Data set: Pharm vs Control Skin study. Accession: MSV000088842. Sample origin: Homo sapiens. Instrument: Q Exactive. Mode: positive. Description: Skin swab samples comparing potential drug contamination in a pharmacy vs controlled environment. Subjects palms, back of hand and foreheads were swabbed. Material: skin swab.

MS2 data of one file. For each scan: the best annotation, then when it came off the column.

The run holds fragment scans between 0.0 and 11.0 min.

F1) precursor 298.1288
peak 120.0810 / 0.43 <C8H10N+>
peak 131.0579 / 0.21
peak 132.0809 / 0.28 <C9H10N+>
peak 152.0569 / 0.85
peak 166.0724 / 0.35
peak 166.0864 / 0.13 <C9H12NO2+>
peak 178.0863 / 0.12 <C10H12NO2+>
peak 198.0914 / 0.12 <C13H12NO+>
peak 216.1016 / 0.15 <C13H14NO2+ (CH6O4 lost)>
peak 234.1128 / 0.94 <C13H16NO3+ (CH2O2 + H2O lost)>
peak 252.1230 / 0.17 <C13H18NO4+ (CH2O2 lost)>
peak 252.1707 / 0.19
peak 262.1078 / 0.44 <C14H16NO4+ (2 H2O lost)>
peak 280.1184 / 1.00 <C14H18NO5+ (H2O lost)>
Annotation: Ion C14H20NO6+, likely [M+H]+ of C14H19NO6; structure open. Class: Carboxylic acids and derivatives. Estimated probability 0.93. It comes off at 0.49 min.
Chance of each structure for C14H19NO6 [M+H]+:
O=C(O)C(Cc1ccccc1)NCC1(O)OCC(O)C1O, p=24%
O=C(O)C(Cc1ccccc1)NCC(=O)C(O)C(O)CO, p=19%
other, p=57%

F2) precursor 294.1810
peak 84.0810 / 1.00 <C5H10N+>
peak 86.0965 / 0.08 <C5H12N+>
peak 120.0809 / 0.78 <C8H10N+>
peak 129.1023 / 0.28 <C6H13N2O+>
peak 130.0503 / 0.23 <C5H8NO3+>
peak 130.0862 / 0.09 <C6H12NO2+>
peak 147.0763 / 0.40 <C5H11N2O3+>
peak 147.1125 / 0.09 <C6H15N2O2+>
peak 210.1137 / 0.07 <C11H16NO3+ (C4H8N2 lost)>
peak 230.1393 / 0.16
peak 231.1489 / 0.06 <C14H19N2O+ (CH5NO2 lost)>
peak 258.1345 / 0.18
peak 276.1442 / 0.32
peak 294.1816 / 0.29 <C15H24N3O3+ precursor>
Annotation: Ion C15H24N3O3+, likely [M+H]+ of C15H23N3O3; structure open. Estimated probability 0.97. It comes off at 0.45 min.
Chance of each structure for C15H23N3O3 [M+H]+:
Lysylphenylalanine, NCCCCC(N)C(=O)NC(Cc1ccccc1)C(=O)O, p=47%
phenylalanyllysine, NCCCCC(NC(=O)C(N)Cc1ccccc1)C(=O)O, p=11%
other, p=42%

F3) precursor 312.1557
peak 85.0648 / 0.03
peak 95.0603 / 0.05 <C5H7N2+>
peak 110.0715 / 0.12 <C5H8N3+>
peak 137.0790 / 0.04
peak 156.0772 / 0.03
peak 166.0580 / 0.05
peak 180.0881 / 0.23
peak 233.1275 / 0.04
peak 239.1393 / 0.04
peak 248.1382 / 0.08
peak 251.1395 / 0.06 <C13H19N2O3+ (CH3NO2 lost)>
peak 266.1502 / 1.00 <C13H20N3O3+ (CH2O2 lost)>
peak 267.1335 / 0.03
peak 312.1552 / 0.82 <C14H22N3O5+ precursor>
Annotation: Ion C14H22N3O5+, likely [M+H]+ of C14H21N3O5; structure open. Class: Carboxylic acids and derivatives. Estimated probability 0.95. It comes off at 0.59 min.
Chance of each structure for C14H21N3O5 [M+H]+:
O=C(O)CCCCCCC(=O)NC(Cc1cnc[nH]1)C(=O)O (in silico), p=16%
other, p=84%

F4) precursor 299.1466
peak 53.9569 / 0.04
peak 139.0759 / 0.07 <C8H11O2+>
peak 239.1253 / 0.16 <C11H20NaO4+ (C2H4O2 lost)>
peak 251.1255 / 0.13 <C12H20NaO4+ (CH4O2 lost)>
peak 281.1355 / 0.28 <C13H22NaO5+ (H2O lost)>
peak 299.1464 / 1.00 <C13H24NaO6+ precursor>
Annotation: Ion C13H24NaO6+, likely [M+Na]+ of C13H24O6; structure open. Estimated probability 0.90. It comes off at 1.32 min.

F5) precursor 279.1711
peak 69.0703 / 0.06 <C5H9+>
peak 86.0966 / 1.00 <C5H12N+>
peak 95.0493 / 0.08 <C6H7O+>
peak 99.0445 / 0.05 <C5H7O2+>
peak 105.0702 / 0.05 <C8H9+>
peak 107.0495 / 0.04 <C7H7O+>
peak 109.0651 / 0.07 <C7H9O+>
peak 111.0807 / 0.06 <C7H11O+>
peak 120.0811 / 0.08 <C8H10N+>
peak 123.0439 / 0.05 <C7H7O2+>
peak 166.0866 / 0.08 <C9H12NO2+>
peak 181.0495 / 0.12
peak 191.1078 / 0.05 <C12H15O2+ (C3H8N2O lost)>
peak 221.0811 / 0.14
Annotation: Ion C15H23N2O3+, likely [M+H]+ of C15H22N2O3; structure open. Class: Carboxylic acids and derivatives. Estimated probability 0.86. It comes off at 2.46 min.
Chance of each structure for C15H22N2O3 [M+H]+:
H-Ile-Phe, CCC(C)C(N)C(=O)NC(Cc1ccccc1)C(=O)O, p=18%
other, p=82%

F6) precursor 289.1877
peak 56.9385 / 0.07
peak 70.0655 / 0.46 <C4H8N+>
peak 86.0966 / 1.00 <C5H12N+>
peak 113.0711 / 0.41 <C5H9N2O+>
peak 115.0867 / 0.25 <C5H11N2O+>
peak 116.0711 / 0.12 <C5H10NO2+>
peak 132.1019 / 0.28 <C6H14NO2+>
peak 141.0664 / 0.17 <C6H9N2O2+>
peak 209.1291 / 0.18 <C11H17N2O2+ (CH8N2O2 lost)>
peak 226.1553 / 0.34 <C11H20N3O2+ (CH5NO2 lost)>
peak 230.0817 / 0.29
peak 255.1349 / 0.30
peak 272.1603 / 0.87 <C12H22N3O4+ (NH3 lost)>
peak 289.1841 / 0.13 <C12H25N4O4+ precursor>
Annotation: Ion C12H25N4O4+, likely [M+H]+ of C12H24N4O4; structure open. Class: Carboxylic acids and derivatives. Estimated probability 0.98. It comes off at 0.46 min.
Chance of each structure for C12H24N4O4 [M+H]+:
CCC(C)C(NC(=O)C(N)CCCNC(N)=O)C(=O)O (in silico), p=8%
CC(C)CC(NC(=O)C(N)CCCNC(N)=O)C(=O)O (in silico), p=5%
other, p=87%

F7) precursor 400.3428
peak 60.0813 / 0.11 <C3H10N+>
peak 64.0104 / 0.03
peak 85.0286 / 1.00 <C4H5O2+>
peak 123.1602 / 0.04
peak 314.6964 / 0.05
peak 400.3419 / 0.33 <C23H46NO4+ precursor>
Annotation: Composition C23H46NO4+; not identified further. Class: Fatty Acyls. Estimated probability 1.00. It comes off at 5.66 min.

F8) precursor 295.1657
peak 85.0284 / 0.02
peak 86.0968 / 0.03
peak 86.9417 / 0.02
peak 95.0859 / 0.02
peak 119.0493 / 0.02
peak 121.0648 / 0.04
peak 127.1119 / 0.02
peak 132.1021 / 0.03
peak 136.0759 / 1.00 <C8H10NO+>
peak 150.0770 / 0.12 <C5H12NO4+>
peak 209.1178 / 0.03
Annotation: H-Tyr-Leu-OH, CC(C)CC(NC(=O)C(N)Cc1ccc(O)cc1)C(=O)O or a close isomer (C15H22N2O4, [M+H]+). Class: Carboxylic acids and derivatives. Estimated probability 0.91. It comes off at 1.96 min.
Chance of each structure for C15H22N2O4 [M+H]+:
H-Tyr-Leu-OH, CC(C)CC(NC(=O)C(N)Cc1ccc(O)cc1)C(=O)O, p=39%
H-Tyr-Ile-OH, CCC(C)C(NC(=O)C(N)Cc1ccc(O)cc1)C(=O)O, p=9%
other, p=52%

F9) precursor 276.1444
peak 60.0449 / 0.05 <C2H6NO+>
peak 70.0293 / 0.10 <C3H4NO+>
peak 71.0862 / 0.02
peak 82.8953 / 0.02
peak 88.0395 / 0.04
peak 116.0343 / 1.00 <C4H6NO3+>
peak 132.0656 / 0.02
peak 134.0446 / 0.02
peak 162.0399 / 0.53 <C5H8NO5+>
peak 230.1388 / 0.02
peak 276.1450 / 0.02 <C12H22NO6+ precursor>
Annotation: Ion C12H22NO6+, likely [M+H]+ of C12H21NO6; structure open. Estimated probability 0.91. It comes off at 1.38 min.

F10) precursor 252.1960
peak 69.0702 / 0.03 <C5H9+>
peak 91.8926 / 0.04
peak 94.0651 / 0.08 <C6H8N+>
peak 104.0094 / 0.03
peak 136.1121 / 0.07 <C9H14N+>
peak 150.1275 / 0.28 <C10H16N+>
peak 164.1438 / 0.04 <C11H18N+ (C4H8O2 lost)>
peak 182.1178 / 0.04 <C10H16NO2+ (C5H10 lost)>
peak 200.2420 / 0.03
peak 206.1908 / 0.28 <C14H24N+ (CH2O2 lost)>
peak 217.7678 / 0.03
peak 241.9129 / 0.04
peak 252.1962 / 1.00 <C15H26NO2+ precursor>
Annotation: Composition C15H26NO2+; not identified further. Estimated probability 1.00. It comes off at 5.44 min.

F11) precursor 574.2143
peak 102.9330 / 0.03
peak 109.0284 / 0.03
peak 137.0597 / 0.10 <C8H9O2+>
peak 147.0447 / 0.03
peak 165.0542 / 0.05 <C9H9O3+>
peak 179.0718 / 0.05
peak 181.0497 / 1.00 <C9H9O4+>
peak 197.0811 / 0.11 <C10H13O4+>
peak 199.0435 / 0.03
peak 199.0609 / 0.09 <C9H11O5+>
peak 325.0912 / 0.06 <C15H17O8+>
peak 330.8093 / 0.03
peak 343.0984 / 0.03
peak 453.6529 / 0.04
Annotation: Ion C25H36NO14+, likely [M+NH4]+ of C25H32O14; structure open. Class: Tannins. Estimated probability 0.98. It comes off at 2.48 min.

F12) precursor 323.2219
peak 57.0704 / 0.11 <C4H9+>
peak 67.0548 / 0.07 <C5H7+>
peak 69.0703 / 0.13 <C5H9+>
peak 71.0859 / 0.23 <C5H11+>
peak 81.0702 / 0.06 <C6H9+>
peak 83.0857 / 0.11 <C6H11+>
peak 93.0701 / 0.08 <C7H9+>
peak 95.0857 / 0.08 <C7H11+>
peak 97.1015 / 0.08 <C7H13+>
peak 99.0806 / 0.08 <C6H11O+>
peak 107.0856 / 0.07 <C8H11+>
peak 165.0912 / 0.10 <C10H13O2+>
peak 193.1225 / 1.00 <C12H17O2+>
peak 291.1964 / 0.15 <C18H27O3+ (CH4O lost)>
Annotation: Ion C19H31O4+, likely [M+H]+ of C19H30O4; structure open. Estimated probability 0.86. It comes off at 5.97 min.

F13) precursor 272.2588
peak 55.0548 / 0.06 <C4H7+>
peak 56.0500 / 0.08 <C3H6N+>
peak 57.0704 / 0.05 <C4H9+>
peak 67.0546 / 0.06 <C5H7+>
peak 69.0703 / 0.07 <C5H9+>
peak 81.0701 / 0.06 <C6H9+>
peak 83.0857 / 0.07 <C6H11+>
peak 93.0698 / 0.08 <C7H9+>
peak 95.0856 / 0.07 <C7H11+>
peak 109.1014 / 0.06 <C8H13+>
peak 224.2380 / 0.12 <C15H30N+ (CH4O2 lost)>
peak 236.2367 / 0.09 <C16H30N+ (2 H2O lost)>
peak 254.2481 / 1.00 <C16H32NO+ (H2O lost)>
peak 272.2586 / 0.17 <C16H34NO2+ precursor>
Annotation: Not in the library, but it fragments like SPB 17:1;O2 offset by -14.0157 = -CH2. That gives C16H33NO2 ([M+H]+). Likely change: one CH2 fewer (demethylated form or lower homolog). Treat the relationship as a lead only. It comes off at 4.47 min.

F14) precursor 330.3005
peak 60.0449 / 1.00 <C2H6NO+>
peak 67.0547 / 0.13 <C5H7+>
peak 71.0859 / 0.03
peak 81.0702 / 0.06 <C6H9+>
peak 91.8930 / 0.04
peak 93.0698 / 0.03
peak 95.0857 / 0.04 <C7H11+>
peak 98.9842 / 0.03
peak 109.1016 / 0.05 <C8H13+>
peak 125.0966 / 0.04
peak 264.2692 / 0.10 <C18H34N+ (CH6O3 lost)>
peak 274.2531 / 0.03
peak 292.2626 / 0.04
peak 294.2795 / 0.33 <C19H36NO+ (2 H2O lost)>
Annotation: Ion C19H40NO3+, likely [M+H]+ of C19H39NO3; structure open. Estimated probability 0.94. It comes off at 4.56 min.
Chance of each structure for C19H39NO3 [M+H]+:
Penaresidin A, CCC(C)C(O)CCCCCCCCCCC1NC(CO)C1O, p=6%
CCC(C)CC(O)CCCCCCCCCC1NC(CO)C1O, p=4%
other, p=90%

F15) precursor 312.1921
peak 91.8920 / 0.05
peak 95.0602 / 0.09 <C5H7N2+>
peak 110.0714 / 0.27 <C5H8N3+>
peak 120.8918 / 0.05
peak 129.9539 / 0.05
peak 156.0769 / 0.10 <C6H10N3O2+>
peak 174.8857 / 0.05
peak 239.2740 / 0.07
peak 266.1867 / 0.61 <C14H24N3O2+ (CH2O2 lost)>
peak 312.1920 / 1.00 <C15H26N3O4+ precursor>
Annotation: Ion C15H26N3O4+, likely [M+H]+ of C15H25N3O4; structure open. Class: Carboxylic acids and derivatives. Estimated probability 0.91. It comes off at 1.06 min.
Chance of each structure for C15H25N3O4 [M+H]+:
O=C(CCCCCCCCO)NC(Cc1cnc[nH]1)C(=O)O (in silico), p=9%
CCCCCC1OC(O)CC1n1cnc(CC(N)C(=O)O)c1, p=9%
CC(O)CCCCCCC(=O)NC(Cc1cnc[nH]1)C(=O)O (in silico), p=3%
other, p=79%

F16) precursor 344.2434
peak 67.0546 / 0.29 <C5H7+>
peak 76.0396 / 1.00 <C2H6NO2+>
peak 81.0702 / 0.53 <C6H9+>
peak 95.0856 / 0.67 <C7H11+>
peak 109.1013 / 0.47 <C8H13+>
peak 121.1015 / 0.23 <C9H13+>
peak 181.0498 / 0.44 <C9H9O4+>
peak 182.0532 / 0.53
peak 215.1792 / 0.21 <C16H23+>
peak 233.1907 / 0.28 <C16H25O+>
peak 251.2007 / 0.58 <C16H27O2+ (C2H7NO3 lost)>
peak 280.2278 / 0.21 <C17H30NO2+ (CH2O2 + H2O lost)>
peak 308.2232 / 0.22 <C18H30NO3+ (2 H2O lost)>
peak 326.2333 / 0.39 <C18H32NO4+ (H2O lost)>
Annotation: Ion C18H34NO5+, likely [M+H]+ of C18H33NO5; structure open. Class: Carboxylic acids and derivatives. Estimated probability 0.91. It comes off at 3.06 min.
Chance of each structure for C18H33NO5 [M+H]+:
O=C(O)CNC(=O)CCCCCCCCC(=O)CCCCCCO (in silico), p=13%
other, p=87%

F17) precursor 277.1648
peak 83.0857 / 0.70 <C6H11+>
peak 97.1012 / 0.57 <C7H13+>
peak 107.0856 / 0.57 <C8H11+>
peak 111.0805 / 0.46 <C7H11O+>
peak 121.1012 / 1.00 <C9H13+>
peak 125.0962 / 0.85 <C8H13O+>
peak 139.0755 / 0.36 <C8H11O2+>
peak 139.1119 / 0.45 <C9H15O+>
peak 149.0960 / 0.51 <C10H13O+>
peak 157.0862 / 0.39 <C8H13O3+>
peak 167.1068 / 0.68 <C10H15O2+>
peak 185.1175 / 0.62 <C10H17O3+ (C3H8O3 lost)>
peak 203.1278 / 0.77 <C10H19O4+ (C3H6O2 lost)>
peak 259.1537 / 0.52 <C13H23O5+ (H2O lost)>
Annotation: Ion C13H25O6+, likely [M+H]+ of C13H24O6; structure open. Estimated probability 0.98. It comes off at 3.40 min.

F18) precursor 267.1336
peak 56.0498 / 0.10 <C3H6N+>
peak 74.0603 / 1.00 <C3H8NO+>
peak 109.0650 / 0.07
peak 120.0808 / 0.49 <C8H10N+ phenylalanine immonium>
peak 166.0862 / 0.89 <C9H12NO2+ (piece *NC(Cc1ccccc1)C(=O)O)>
peak 182.7867 / 0.06
peak 207.0999 / 0.14
peak 209.0782 / 0.07
peak 221.1290 / 0.13 <C12H17N2O2+ (CH2O2 lost)>
Annotation: Putatively H-Thr-Phe-OH (C13H18N2O4, [M+H]+): CC(O)C(N)C(=O)NC(Cc1ccccc1)C(=O)O. (Organic acids and derivatives > Carboxylic acids and derivatives). It comes off at 0.97 min.

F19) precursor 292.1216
peak 71.0859 / 0.13 <C5H11+>
peak 99.0443 / 0.13 <C5H7O2+>
peak 99.0806 / 0.22 <C6H11O+>
peak 107.0857 / 0.25 <C8H11+>
peak 122.0272 / 1.00 <C3H8NO2S+>
peak 132.0117 / 0.12 <C4H6NO2S+>
peak 135.0806 / 0.25 <C9H11O+>
peak 136.0620 / 0.14
peak 153.0913 / 0.29 <C9H13O2+>
peak 171.1018 / 0.33 <C9H15O3+>
peak 203.0738 / 0.48 <C9H15O3S+ (C3H7NO2 lost)>
peak 228.1050 / 0.10 <C11H18NO2S+ (CH2O2 + H2O lost)>
peak 274.1107 / 0.23 <C12H20NO4S+ (H2O lost)>
peak 292.1230 / 0.24 <C12H22NO5S+ precursor>
Annotation: Ion C12H22NO5S+, likely [M+H]+ of C12H21NO5S; structure open. Class: Carboxylic acids and derivatives. Estimated probability 0.98. It comes off at 2.71 min.

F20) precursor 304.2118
peak 86.0966 / 1.00 <C5H12N+>
peak 88.0395 / 0.29 <C3H6NO2+>
peak 95.0856 / 0.17 <C7H11+>
peak 109.1013 / 0.09 <C8H13+>
peak 113.0960 / 0.11 <C7H13O+>
peak 128.1071 / 0.65 <C7H14NO+>
peak 132.1021 / 0.66 <C6H14NO2+>
peak 158.1178 / 0.09 <C8H16NO2+>
peak 174.1126 / 0.38 <C8H16NO3+>
peak 240.1962 / 0.13 <C14H26NO2+ (CH2O2 + H2O lost)>
peak 251.1648 / 0.11 <C15H23O3+ (2 H2O + NH3 lost)>
peak 258.2068 / 0.54 <C14H28NO3+ (CH2O2 lost)>
peak 268.1913 / 0.18 <C15H26NO3+ (2 H2O lost)>
peak 304.2127 / 0.33 <C15H30NO5+ precursor>
Annotation: Ion C15H30NO5+, likely [M+H]+ of C15H29NO5; structure open. Estimated probability 0.97. It comes off at 2.89 min.

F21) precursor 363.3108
peak 51.0195 / 0.03
peak 57.0340 / 0.09 <C3H5O+>
peak 57.0704 / 0.69 <C4H9+>
peak 59.0497 / 0.61 <C3H7O+>
peak 60.0551 / 0.03
peak 71.0859 / 1.00 <C5H11+>
peak 83.0856 / 0.05 <C6H11+>
peak 89.0599 / 0.04
peak 91.8908 / 0.05
peak 97.1011 / 0.06 <C7H13+>
peak 113.1323 / 0.07 <C8H17+>
peak 117.0911 / 0.14 <C6H13O2+>
peak 268.9019 / 0.04
Annotation: Ion C20H43O5+, likely [M+H]+ of C20H42O5; structure open. Class: Organooxygen compounds. Estimated probability 0.96. It comes off at 5.87 min.
Chance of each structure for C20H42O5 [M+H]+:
CCCCC(CC)COCC(C)OCC(C)OCC(C)OCC(C)O, p=17%
CCCCCCCCOCC(C)OCC(C)OCC(C)OCC(C)O, p=14%
3,6,9,12-Tetraoxatetracosan-1-ol, CCCCCCCCCCCCOCCOCCOCCOCCO, p=7%
2-[2-[2-(2-octoxypropoxy)propoxy]propoxy]propan-1-ol, CCCCCCCCOC(C)COC(C)COC(C)COC(C)CO, p=4%
CCCCC(CC)COC(C)COC(C)COC(C)COC(C)CO, p=3%
other, p=55%

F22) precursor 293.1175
peak 99.0440 / 0.09 <C5H7O2+>
peak 102.0910 / 0.08
peak 111.0809 / 0.08 <C7H11O+>
peak 123.0804 / 0.09
peak 139.0763 / 0.09 <C8H11O2+>
peak 202.1073 / 0.09
peak 211.0767 / 0.18
peak 223.0755 / 0.11 <C15H11O2+ (C4H6O lost)>
peak 233.0980 / 0.09
peak 251.1074 / 0.43 <C17H15O2+ (C2H2O lost)>
peak 257.0957 / 0.22 <C19H13O+ (2 H2O lost)>
peak 265.1222 / 0.13 <C18H17O2+ (CO lost)>
peak 275.1070 / 1.00 <C19H15O2+ (H2O lost)>
peak 293.1175 / 0.32 <C19H17O3+ precursor>
Annotation: Composition C19H17O3+; not identified further. Estimated probability 1.00. It comes off at 2.25 min.

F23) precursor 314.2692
peak 60.0449 / 1.00 <C2H6NO+>
peak 67.0548 / 0.11 <C5H7+>
peak 81.0703 / 0.03
peak 87.9906 / 0.02
peak 93.0703 / 0.03
peak 95.0858 / 0.05 <C7H11+>
peak 107.0492 / 0.06 <C7H7O+>
peak 121.1021 / 0.03
peak 149.0598 / 0.02
peak 248.2379 / 0.06 <C17H30N+ (CH6O3 lost)>
peak 258.2233 / 0.04
peak 276.2312 / 0.03
peak 278.2189 / 0.03
peak 278.2479 / 0.33 <C18H32NO+ (2 H2O lost)>
Annotation: Ion C18H36NO3+, likely [M+H]+ of C18H35NO3; structure open. Estimated probability 0.75. It comes off at 4.12 min.
Chance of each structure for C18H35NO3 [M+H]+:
Prosopinine, CCC(=O)CCCCCCCCCC1CCC(O)C(CO)N1, p=9%
12-[5-hydroxy-6-(hydroxymethyl)piperidin-2-yl]dodecan-2-one, CC(=O)CCCCCCCCCCC1CCC(O)C(CO)N1, p=7%
12-[5-hydroxy-6-(hydroxymethyl)piperidin-2-yl]dodecan-6-one, CCCCCC(=O)CCCCCCC1CCC(O)C(CO)N1, p=5%
other, p=79%

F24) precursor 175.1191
peak 60.0561 / 0.75
peak 69.0702 / 0.24
peak 70.0655 / 1.00 <C4H8N+>
peak 97.0649 / 0.65
peak 99.0442 / 0.56
peak 111.0805 / 0.50
peak 115.0755 / 0.56
peak 116.0707 / 0.76 <C5H10NO2+ (CH5N3 lost)>
peak 129.0547 / 0.21
peak 130.0976 / 0.23 <C5H12N3O+ (CH3NO lost)>
peak 139.0755 / 0.60
peak 157.0862 / 0.37
peak 158.0927 / 0.23 <C6H12N3O2+ (NH3 lost)>
peak 175.1192 / 0.95 <C6H15N4O2+ precursor>
Annotation: Composition C6H15N4O2+; not identified further. Estimated probability 1.00. It comes off at 0.51 min.

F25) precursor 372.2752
peak 60.0813 / 0.11 <C3H10N+>
peak 71.0860 / 0.04 <C5H11+>
peak 74.0686 / 0.03
peak 81.0702 / 0.06 <C6H9+>
peak 83.0856 / 0.04 <C6H11+>
peak 85.0287 / 1.00 <C4H5O2+>
peak 89.0441 / 0.03
peak 91.0540 / 0.05 <C7H7+>
peak 93.0700 / 0.41 <C7H9+>
peak 111.0805 / 0.11 <C7H11O+>
peak 313.2367 / 0.04
Annotation: Level 3: CAR 13:1;O | C20H37NO5 | [M+H]+. Only the carbons, unsaturation and extra oxygens of the chain are known. It comes off at 5.12 min.
